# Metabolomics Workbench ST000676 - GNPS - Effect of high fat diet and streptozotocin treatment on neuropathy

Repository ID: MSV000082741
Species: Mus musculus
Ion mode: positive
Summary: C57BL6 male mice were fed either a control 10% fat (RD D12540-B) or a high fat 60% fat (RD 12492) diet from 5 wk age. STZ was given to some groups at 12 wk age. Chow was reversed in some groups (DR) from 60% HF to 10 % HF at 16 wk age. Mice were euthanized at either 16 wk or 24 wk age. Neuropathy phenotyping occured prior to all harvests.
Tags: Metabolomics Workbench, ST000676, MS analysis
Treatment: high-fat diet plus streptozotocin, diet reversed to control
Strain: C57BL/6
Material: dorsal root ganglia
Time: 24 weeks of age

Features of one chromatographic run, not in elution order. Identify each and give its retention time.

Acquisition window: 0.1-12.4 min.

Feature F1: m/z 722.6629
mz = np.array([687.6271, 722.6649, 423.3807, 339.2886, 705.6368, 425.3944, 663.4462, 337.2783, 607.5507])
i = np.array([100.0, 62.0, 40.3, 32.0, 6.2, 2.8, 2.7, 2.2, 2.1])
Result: Head-group and chain ions give diacylglycerol: DG 18:1_24:1, C45H84O5, [M+NH4]+. Chain lengths come from the fragments; sn-positions and double-bond positions are open. Eluted at 9.3 min.
Peak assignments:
  722.6649: precursor
  705.6368: C45H85O5+
  687.6271: C45H83O4+
  423.3807: C27H51O3+
  339.2886: C21H39O3+

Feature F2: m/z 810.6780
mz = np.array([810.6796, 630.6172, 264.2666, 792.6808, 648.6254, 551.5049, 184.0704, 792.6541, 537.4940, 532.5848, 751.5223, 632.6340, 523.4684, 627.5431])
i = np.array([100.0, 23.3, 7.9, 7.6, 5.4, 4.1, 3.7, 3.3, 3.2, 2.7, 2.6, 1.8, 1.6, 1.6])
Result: [M+H]+ of HexCer 18:1;O2/24:1, C48H91NO8 (rule-based lipid annotation). Eluted at 10.3 min.
Peak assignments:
  810.6796: precursor
  648.6254: C42H82NO3+
  632.6340: C42H82NO2+
  630.6172: C42H80NO2+
  551.5049: C35H67O4+
  532.5848: C37H74N+
  523.4684: C33H63O4+
  264.2666: C18H34N+

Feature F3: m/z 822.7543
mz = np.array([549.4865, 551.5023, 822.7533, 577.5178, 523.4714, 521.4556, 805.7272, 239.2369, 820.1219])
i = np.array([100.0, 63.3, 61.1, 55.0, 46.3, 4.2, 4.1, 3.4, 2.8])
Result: Level 3: TG 48:1 | C51H96O6 | [M+NH4]+. Eluted at 10.3 min.
Peak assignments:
  822.7533: precursor
  805.7272: C51H97O6+
  577.5178: C37H69O4+
  551.5023: C35H67O4+
  549.4865: C35H65O4+
  523.4714: C33H63O4+
  521.4556: C33H61O4+

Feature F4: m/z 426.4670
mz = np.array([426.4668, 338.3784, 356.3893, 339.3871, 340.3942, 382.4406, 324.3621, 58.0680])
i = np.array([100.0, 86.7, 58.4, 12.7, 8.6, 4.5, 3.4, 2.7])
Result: Ion formula C28H60NO+; adduct and structure open. Likely class: Organonitrogen compounds. Eluted at 9.5 min.
Peak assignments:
  426.4668: precursor
  382.4406: C26H56N+
  356.3893: C23H50NO+
  340.3942: C23H50N+
  338.3784: C23H48N+

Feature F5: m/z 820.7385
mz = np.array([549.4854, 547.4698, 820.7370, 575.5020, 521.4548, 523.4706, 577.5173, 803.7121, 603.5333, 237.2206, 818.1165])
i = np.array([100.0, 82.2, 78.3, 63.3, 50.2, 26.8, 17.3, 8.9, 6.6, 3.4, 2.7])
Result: Lipid: TG 48:2 (C51H94O6, [M+NH4]+). Eluted at 10.1 min.
Peak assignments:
  820.7370: precursor
  803.7121: C51H95O6+
  603.5333: C39H71O4+
  577.5173: C37H69O4+
  575.5020: C37H67O4+
  549.4854: C35H65O4+
  547.4698: C35H63O4+
  523.4706: C33H63O4+
  521.4548: C33H61O4+

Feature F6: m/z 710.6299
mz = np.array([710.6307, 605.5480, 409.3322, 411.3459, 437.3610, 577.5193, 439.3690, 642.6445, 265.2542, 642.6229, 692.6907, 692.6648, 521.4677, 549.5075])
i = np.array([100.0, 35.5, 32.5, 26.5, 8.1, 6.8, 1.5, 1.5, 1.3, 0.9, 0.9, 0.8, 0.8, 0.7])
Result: Lipid: TG 40:1 (C43H80O6, [M+NH4]+). Eluted at 9.3 min.
Peak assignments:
  710.6307: precursor
  605.5480: C39H73O4+
  577.5193: C37H69O4+
  437.3610: C27H49O4+
  411.3459: C25H47O4+
  409.3322: C25H45O4+

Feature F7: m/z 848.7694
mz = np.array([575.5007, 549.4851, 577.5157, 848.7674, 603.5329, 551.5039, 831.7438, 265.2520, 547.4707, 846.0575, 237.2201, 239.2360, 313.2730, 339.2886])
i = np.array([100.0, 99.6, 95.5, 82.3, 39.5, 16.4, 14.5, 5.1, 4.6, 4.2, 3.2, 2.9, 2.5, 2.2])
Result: triacylglycerol; TG 50:2; C53H98O6; [M+NH4]+. Eluted at 10.3 min.
Peak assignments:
  848.7674: precursor
  831.7438: C53H99O6+
  603.5329: C39H71O4+
  577.5157: C37H69O4+
  575.5007: C37H67O4+
  551.5039: C35H67O4+
  549.4851: C35H65O4+
  547.4707: C35H63O4+
  265.2520: C18H33O+

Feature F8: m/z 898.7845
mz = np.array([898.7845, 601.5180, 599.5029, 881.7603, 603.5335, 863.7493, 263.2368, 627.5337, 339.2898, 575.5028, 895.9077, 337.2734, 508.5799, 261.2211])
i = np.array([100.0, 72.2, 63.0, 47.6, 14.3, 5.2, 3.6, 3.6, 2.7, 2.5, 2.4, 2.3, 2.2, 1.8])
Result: [M+NH4]+ of TG 54:5, C57H100O6 (rule-based lipid annotation). Eluted at 10.2 min.
Peak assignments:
  898.7845: precursor
  881.7603: C57H101O6+
  863.7493: C57H99O5+
  627.5337: C41H71O4+
  603.5335: C39H71O4+
  601.5180: C39H69O4+
  599.5029: C39H67O4+
  263.2368: C18H31O+

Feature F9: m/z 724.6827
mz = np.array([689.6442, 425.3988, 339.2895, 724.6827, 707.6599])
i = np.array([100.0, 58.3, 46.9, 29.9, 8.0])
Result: [M+NH4]+ of DG 18:1_24:0, C45H86O5 (rule-based lipid annotation). Eluted at 9.6 min.
Peak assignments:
  724.6827: precursor
  689.6442: C45H85O4+
  425.3988: C27H53O3+
  339.2895: C21H39O3+

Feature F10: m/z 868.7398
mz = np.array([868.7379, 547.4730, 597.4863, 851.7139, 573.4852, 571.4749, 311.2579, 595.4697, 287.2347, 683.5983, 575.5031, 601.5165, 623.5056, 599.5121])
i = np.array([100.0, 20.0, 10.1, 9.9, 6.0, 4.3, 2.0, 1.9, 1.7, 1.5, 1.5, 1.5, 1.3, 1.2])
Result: Level 3: TG 52:6 | C55H94O6 | [M+NH4]+. Eluted at 9.9 min.
Peak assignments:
  868.7379: precursor
  851.7139: C55H95O6+
  683.5983: C45H79O4+
  623.5056: C41H67O4+
  601.5165: C39H69O4+
  597.4863: C39H65O4+
  595.4697: C39H63O4+
  575.5031: C37H67O4+
  573.4852: C37H65O4+
  571.4749: C37H63O4+
  547.4730: C35H63O4+
  311.2579: C19H35O3+
  287.2347: C20H31O+

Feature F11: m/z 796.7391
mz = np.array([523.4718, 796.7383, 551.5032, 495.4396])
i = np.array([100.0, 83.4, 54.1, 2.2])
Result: Lipid: TG 46:0 (C49H94O6, [M+NH4]+). Eluted at 10.3 min.
Peak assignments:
  796.7383: precursor
  551.5032: C35H67O4+
  523.4718: C33H63O4+

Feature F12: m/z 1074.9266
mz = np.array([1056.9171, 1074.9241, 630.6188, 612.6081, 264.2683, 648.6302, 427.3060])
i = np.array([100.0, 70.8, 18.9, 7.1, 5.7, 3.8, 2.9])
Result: C66H124NO9+; most likely C66H123NO9 as [M+H]+. No structure assigned. Likely class: Sphingolipids. Eluted at 9.9 min.
Candidates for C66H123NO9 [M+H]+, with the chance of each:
  CCCCCCC=CCCCCCCCCCC(=O)OC1C(OCC(NC(=O)CCCCCCCCCCCCCC=CCCCCCCCC)C(O)C=CCCCCCCCCCCCCC)OC(CO)C(O)C1O (in silico) 17%
  none of these 83%
Peak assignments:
  1074.9241: precursor
  1056.9171: C66H122NO8+
  630.6188: C42H80NO2+
  612.6081: C42H78NO+
  264.2683: C18H34N+

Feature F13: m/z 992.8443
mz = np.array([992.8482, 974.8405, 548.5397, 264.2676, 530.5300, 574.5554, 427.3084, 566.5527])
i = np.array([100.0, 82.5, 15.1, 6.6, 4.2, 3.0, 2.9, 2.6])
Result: C60H114NO9+; most likely C60H113NO9 as [M+H]+. No structure assigned. Likely class: Sphingolipids. Eluted at 9.4 min.
Candidates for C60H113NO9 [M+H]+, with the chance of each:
  CCCCCCCCC=CCCCCCCCC(=O)OCC1OC(OCC(NC(=O)CCCCCCCCCCCCCCCCC)C(O)C=CCCCCCCCCCCCCC)C(O)C(O)C1O (in silico) 9%
  CCCCCCC=CCCCCCCCCCC(=O)OC1C(OCC(NC(=O)CCCCCCCCCCCCCCCCC)C(O)C=CCCCCCCCCCCCCC)OC(CO)C(O)C1O (in silico) 6%
  none of these 85%
Peak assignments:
  992.8482: precursor
  974.8405: C60H112NO8+
  548.5397: C36H70NO2+
  264.2676: C18H34N+

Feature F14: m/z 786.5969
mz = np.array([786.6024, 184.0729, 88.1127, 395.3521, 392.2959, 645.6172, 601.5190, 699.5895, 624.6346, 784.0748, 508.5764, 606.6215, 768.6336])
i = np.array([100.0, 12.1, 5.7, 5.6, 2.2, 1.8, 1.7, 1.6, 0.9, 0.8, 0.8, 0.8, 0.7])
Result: [M+H]+ of PC 36:2, C44H84NO8P (rule-based lipid annotation). Eluted at 9.0 min.
Peak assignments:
  786.6024: precursor
  645.6172: C43H81O3+
  601.5190: C39H69O4+
  508.5764: C35H74N+
  395.3521: C25H47O3+
  392.2959: C27H38NO+
  184.0729: C5H15NO4P+
  88.1127: C5H14N+

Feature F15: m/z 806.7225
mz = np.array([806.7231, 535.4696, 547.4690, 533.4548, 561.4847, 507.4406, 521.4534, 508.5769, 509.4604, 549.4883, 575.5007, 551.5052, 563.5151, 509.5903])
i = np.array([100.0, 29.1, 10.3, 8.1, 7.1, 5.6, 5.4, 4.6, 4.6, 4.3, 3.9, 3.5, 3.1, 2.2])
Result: Lipid: TG 47:2 (C50H92O6, [M+NH4]+). Eluted at 10.0 min.
Peak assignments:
  806.7231: precursor
  575.5007: C37H67O4+
  561.4847: C36H65O4+
  551.5052: C35H67O4+
  549.4883: C35H65O4+
  547.4690: C35H63O4+
  535.4696: C34H63O4+
  533.4548: C34H61O4+
  521.4534: C33H61O4+
  508.5769: C35H74N+
  507.4406: C32H59O4+

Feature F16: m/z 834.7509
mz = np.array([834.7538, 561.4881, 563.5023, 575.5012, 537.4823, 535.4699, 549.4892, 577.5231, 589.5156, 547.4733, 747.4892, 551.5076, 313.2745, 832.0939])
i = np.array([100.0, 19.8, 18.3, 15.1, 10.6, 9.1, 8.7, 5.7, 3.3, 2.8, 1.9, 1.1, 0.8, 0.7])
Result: Lipid: TG 49:2 (C52H96O6, [M+NH4]+). Eluted at 10.3 min.
Peak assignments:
  834.7538: precursor
  589.5156: C38H69O4+
  577.5231: C37H69O4+
  575.5012: C37H67O4+
  563.5023: C36H67O4+
  561.4881: C36H65O4+
  549.4892: C35H65O4+
  547.4733: C35H63O4+
  537.4823: C34H65O4+
  535.4699: C34H63O4+
  313.2745: C19H37O3+

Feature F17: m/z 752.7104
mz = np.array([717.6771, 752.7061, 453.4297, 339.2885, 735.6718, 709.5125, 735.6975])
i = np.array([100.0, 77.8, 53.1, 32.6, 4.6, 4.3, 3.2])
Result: [M+NH4]+ of DG 18:1_26:0, C47H90O5 (rule-based lipid annotation). Eluted at 10.0 min.
Peak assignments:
  752.7061: precursor
  717.6771: C47H89O4+
  453.4297: C29H57O3+
  339.2885: C21H39O3+

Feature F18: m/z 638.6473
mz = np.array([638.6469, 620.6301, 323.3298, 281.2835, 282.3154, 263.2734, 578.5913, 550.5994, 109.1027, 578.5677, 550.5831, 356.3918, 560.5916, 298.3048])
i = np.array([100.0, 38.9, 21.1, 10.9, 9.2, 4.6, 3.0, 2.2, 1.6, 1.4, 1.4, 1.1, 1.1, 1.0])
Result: C41H84NO3+; most likely C41H83NO3 as [M+H]+. No structure assigned. Eluted at 10.1 min.
Peak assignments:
  638.6469: precursor
  620.6301: C41H82NO2+
  323.3298: C22H43O+
  282.3154: C19H40N+
  281.2835: C19H37O+
  263.2734: C19H35+

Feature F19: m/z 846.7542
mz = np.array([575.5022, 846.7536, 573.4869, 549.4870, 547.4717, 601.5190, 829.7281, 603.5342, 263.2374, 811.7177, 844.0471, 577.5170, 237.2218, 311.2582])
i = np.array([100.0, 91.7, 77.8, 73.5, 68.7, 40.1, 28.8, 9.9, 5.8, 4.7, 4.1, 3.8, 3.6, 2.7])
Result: Level 3: TG 50:3 | C53H96O6 | [M+NH4]+. Eluted at 10.1 min.
Peak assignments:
  846.7536: precursor
  829.7281: C53H97O6+
  811.7177: C53H95O5+
  603.5342: C39H71O4+
  601.5190: C39H69O4+
  575.5022: C37H67O4+
  573.4869: C37H65O4+
  549.4870: C35H65O4+
  547.4717: C35H63O4+
  263.2374: C18H31O+

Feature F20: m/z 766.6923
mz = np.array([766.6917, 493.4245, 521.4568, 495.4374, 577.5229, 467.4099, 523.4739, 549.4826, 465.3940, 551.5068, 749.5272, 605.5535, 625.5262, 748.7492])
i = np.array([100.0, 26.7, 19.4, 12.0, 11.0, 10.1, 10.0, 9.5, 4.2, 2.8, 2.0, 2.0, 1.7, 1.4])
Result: [M+NH4]+ of TG 44:1, C47H88O6 (rule-based lipid annotation). Eluted at 9.8 min.
Peak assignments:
  766.6917: precursor
  605.5535: C39H73O4+
  577.5229: C37H69O4+
  551.5068: C35H67O4+
  549.4826: C35H65O4+
  523.4739: C33H63O4+
  521.4568: C33H61O4+
  495.4374: C31H59O4+
  493.4245: C31H57O4+
  467.4099: C29H55O4+
  465.3940: C29H53O4+

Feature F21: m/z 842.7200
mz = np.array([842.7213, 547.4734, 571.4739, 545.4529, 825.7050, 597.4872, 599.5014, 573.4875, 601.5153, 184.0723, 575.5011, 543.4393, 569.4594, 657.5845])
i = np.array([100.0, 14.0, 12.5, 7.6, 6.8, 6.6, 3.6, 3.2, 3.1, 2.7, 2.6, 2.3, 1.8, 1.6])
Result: triacylglycerol; TG 50:5; C53H92O6; [M+NH4]+. Eluted at 9.8 min.
Peak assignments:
  842.7213: precursor
  657.5845: C43H77O4+
  601.5153: C39H69O4+
  599.5014: C39H67O4+
  597.4872: C39H65O4+
  575.5011: C37H67O4+
  573.4875: C37H65O4+
  571.4739: C37H63O4+
  569.4594: C37H61O4+
  547.4734: C35H63O4+
  545.4529: C35H61O4+
  543.4393: C35H59O4+

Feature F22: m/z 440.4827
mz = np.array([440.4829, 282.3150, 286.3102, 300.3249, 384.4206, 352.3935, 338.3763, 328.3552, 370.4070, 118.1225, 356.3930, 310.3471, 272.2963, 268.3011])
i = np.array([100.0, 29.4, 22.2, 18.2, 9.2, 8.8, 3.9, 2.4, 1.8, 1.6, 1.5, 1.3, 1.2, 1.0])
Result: Ion formula C29H62NO+; adduct and structure open. Eluted at 9.8 min.
Peak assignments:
  440.4829: precursor
  384.4206: C25H54NO+
  352.3935: C24H50N+
  338.3763: C23H48N+
  328.3552: C21H46NO+
  310.3471: C21H44N+
  300.3249: C19H42NO+
  286.3102: C18H40NO+
  282.3150: C19H40N+
  272.2963: C17H38NO+
  118.1225: C6H16NO+

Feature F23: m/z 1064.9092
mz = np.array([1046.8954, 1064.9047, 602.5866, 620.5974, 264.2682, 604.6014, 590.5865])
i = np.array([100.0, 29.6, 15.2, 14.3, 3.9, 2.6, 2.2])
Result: C64H122NO10+; most likely C64H121NO10 as [M+H]+. No structure assigned. Likely class: Sphingolipids. Eluted at 9.8 min.
Candidates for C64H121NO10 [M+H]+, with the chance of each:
  CCCCCCC=CCCCCCCCCCC(=O)OC1C(OCC(NC(=O)C(O)CCCCCCCCCCCCCCCCCCCC)C(O)C=CCCCCCCCCCCCCC)OC(CO)C(O)C1O 29%
  none of these 71%
Peak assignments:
  1064.9047: precursor
  1046.8954: C64H120NO9+
  620.5974: C40H78NO3+
  602.5866: C40H76NO2+

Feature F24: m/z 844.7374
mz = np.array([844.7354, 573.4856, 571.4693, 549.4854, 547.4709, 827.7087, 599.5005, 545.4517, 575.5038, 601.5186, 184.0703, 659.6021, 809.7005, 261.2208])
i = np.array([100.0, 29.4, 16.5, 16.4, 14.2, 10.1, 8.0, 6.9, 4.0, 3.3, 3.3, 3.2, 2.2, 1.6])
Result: Level 3: TG 50:4 | C53H94O6 | [M+NH4]+. Eluted at 10.0 min.
Peak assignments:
  844.7354: precursor
  827.7087: C53H95O6+
  809.7005: C53H93O5+
  601.5186: C39H69O4+
  599.5005: C39H67O4+
  575.5038: C37H67O4+
  573.4856: C37H65O4+
  571.4693: C37H63O4+
  549.4854: C35H65O4+
  547.4709: C35H63O4+
  545.4517: C35H61O4+
  261.2208: C18H29O+

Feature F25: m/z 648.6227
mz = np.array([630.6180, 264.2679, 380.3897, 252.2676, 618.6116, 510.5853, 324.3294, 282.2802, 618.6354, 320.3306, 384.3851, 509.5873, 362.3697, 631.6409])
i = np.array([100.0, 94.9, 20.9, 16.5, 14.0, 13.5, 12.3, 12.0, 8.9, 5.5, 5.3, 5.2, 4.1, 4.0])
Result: C42H82NO3+; most likely C42H81NO3 as [M+H]+. No structure assigned. Likely class: Sphingolipids. Eluted at 10.0 min.
Peak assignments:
  630.6180: C42H80NO2+
  384.3851: C24H50NO2+
  380.3897: C25H50NO+
  320.3306: C22H42N+
  282.2802: C18H36NO+
  264.2679: C18H34N+
  252.2676: C17H34N+
